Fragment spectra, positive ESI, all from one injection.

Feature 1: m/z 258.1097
strong (>30%): 184.0729 [C5H15NO4P+ (loss of C3H6O2)] 124.9994 [C2H6O4P+] 104.1069 [C5H14NO+]
medium (5-30%): 98.9822 124.9738 100.0740 185.0822 199.1438 101.0747 143.0107 [C2H8O5P+]
Identity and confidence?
Ion formula C8H21NO6P+; adduct and structure open. Confidence 1.00. Eluted at 0.3 min.

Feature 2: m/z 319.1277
strong (>30%): 241.0972 [C14H13N2O2+ (loss of C2H6O3)] 226.0731 [C13H10N2O2+•] 256.0968 [C15H14NO3+ (loss of CH5NO2)]
medium (5-30%): 240.0889 [C14H12N2O2+•] 213.1028 [C13H13N2O+] 283.1070 [C16H15N2O3+ (loss of 2 H2O)] 255.1131 [C15H15N2O2+ (loss of CH2O2 + H2O)] 242.1001 229.0977 [C13H13N2O2+ (loss of C3H6O3)] 227.1176 [C14H15N2O+ (loss of C2H4O4)]
What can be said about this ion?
Ion C16H19N2O5+, likely [M+H]+ of C16H18N2O5; structure open. Confidence 0.93. Eluted at 3.3 min.
Chance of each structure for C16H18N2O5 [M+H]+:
  C=CC1=C(C)C(O)(C=C2NC(=O)C(CCC(=O)O)=C2C)NC1=O, p=10%
  C=CC1=C(C)C(=O)NC1(O)C=C1NC(=O)C(CCC(=O)O)=C1C, p=8%
  C=CC1=C(C)C(=O)NC1=CC1(O)NC(=O)C(CCC(=O)O)=C1C, p=5%
  something else, p=77%

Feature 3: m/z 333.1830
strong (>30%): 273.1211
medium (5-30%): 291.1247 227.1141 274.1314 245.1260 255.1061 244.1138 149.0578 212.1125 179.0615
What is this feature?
No annotation. Eluted at 3.4 min.

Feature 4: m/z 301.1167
strong (>30%): 241.0972 [C14H13N2O2+ (loss of C2H4O2)] 226.0720 [C13H10N2O2+•] 213.1019 [C13H13N2O+ (loss of C3H4O3)]
medium (5-30%): 255.1112 [C15H15N2O2+ (loss of CH2O2)] 240.0903 [C14H12N2O2+•] 227.1162 [C14H15N2O+ (loss of C2H2O3)] 212.0945 [C13H12N2O+•] 229.0970 [C13H13N2O2+ (loss of C3H4O2)] 242.0979 227.0770
Best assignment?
Ion C16H17N2O4+, likely [M+H]+ of C16H16N2O4; structure open. Confidence 0.76. Eluted at 3.7 min.

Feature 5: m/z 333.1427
strong (>30%): 241.0964 [C14H13N2O2+ (loss of C3H8O3)] 226.0737 [C13H10N2O2+•]
medium (5-30%): 283.1074 [C16H15N2O3+ (loss of CH6O2)] 255.1118 [C15H15N2O2+ (loss of C2H6O3)] 213.1034 [C13H13N2O+] 242.0989 257.1269 [C15H17N2O2+ (loss of C2H4O3)] 240.0901 [C14H12N2O2+•] 229.0967 [C13H13N2O2+] 227.0779
What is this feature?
Ion C17H21N2O5+, likely [M+H]+ of C17H20N2O5; structure open. Confidence 0.93. Eluted at 3.7 min.

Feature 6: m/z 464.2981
strong (>30%): 353.2493 [C24H33O2+] 335.2345 [C24H31O+] 213.1644 [C16H21+] 177.1276 [C12H17O+] 428.2810 [C26H38NO4+ (loss of 2 H2O)] 199.1491 [C15H19+] 410.2694 [C26H36NO3+ (loss of 3 H2O)] 159.1179 [C12H15+] 158.0820 [C7H12NO3+] 161.1335 [C12H17+]
Identity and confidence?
Ion C26H42NO6+, likely [M+H]+ of C26H41NO6; structure open. Class: Steroids and steroid derivatives. Confidence 0.92. Eluted at 3.9 min.

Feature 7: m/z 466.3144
strong (>30%): 213.1628 [C16H21+] 353.2434 199.1458 337.2514 [C24H33O+] 412.2824 227.1438 [C16H19O+] 159.1155 158.0807 [C7H12NO3+] 319.2392 211.1479 [C16H19+]
Identity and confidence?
glycocholic acid, CC(CCC(=O)NCC(=O)O)C1CCC2C3C(O)CC4CC(O)CCC4(C)C3CC(O)C12C or a close isomer (C26H43NO6, [M+H]+). Confidence 0.94. Eluted at 4.1 min.
Chance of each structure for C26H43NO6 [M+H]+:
  glycocholic acid, CC(CCC(=O)NCC(=O)O)C1CCC2C3C(O)CC4CC(O)CCC4(C)C3CC(O)C12C, p=15%
  CC(CCC(=O)NCC(=O)O)C1CCC2C3(O)CCC4CC(O)CCC4(C)C3CC(O)C12C, p=9%
  CC(CCC(=O)NCC(=O)O)C1CCC2C3CC(O)C4CC(O)CCC4(C)C3CC(O)C12C, p=6%
  CC(CCC(=O)O)C1CCC2C3C(O)CC4CC(O)CC(C(=O)CN)C4(C)C3CC(O)C12C, p=4%
  something else, p=66%

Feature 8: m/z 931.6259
strong (>30%): 430.2932 [C26H40NO4+] 412.2831 [C26H38NO3+]
medium (5-30%): 431.2966 337.2514 [C24H33O+] 413.2867 448.3042 [C26H42NO5+] 466.3143 [C26H44NO6+] 355.2617 319.2401
weak (<5%): 449.3063
What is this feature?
Ion formula C52H87N2O12+; adduct and structure open. Class: Steroids and steroid derivatives. Confidence 1.00. Eluted at 4.1 min.
Chance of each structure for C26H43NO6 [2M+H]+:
  glycocholic acid, CC(CCC(=O)NCC(=O)O)C1CCC2C3C(O)CC4CC(O)CCC4(C)C3CC(O)C12C, p=30%
  something else, p=70%

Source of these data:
Source given for the study: animalia
MS platform: maXis
Preparation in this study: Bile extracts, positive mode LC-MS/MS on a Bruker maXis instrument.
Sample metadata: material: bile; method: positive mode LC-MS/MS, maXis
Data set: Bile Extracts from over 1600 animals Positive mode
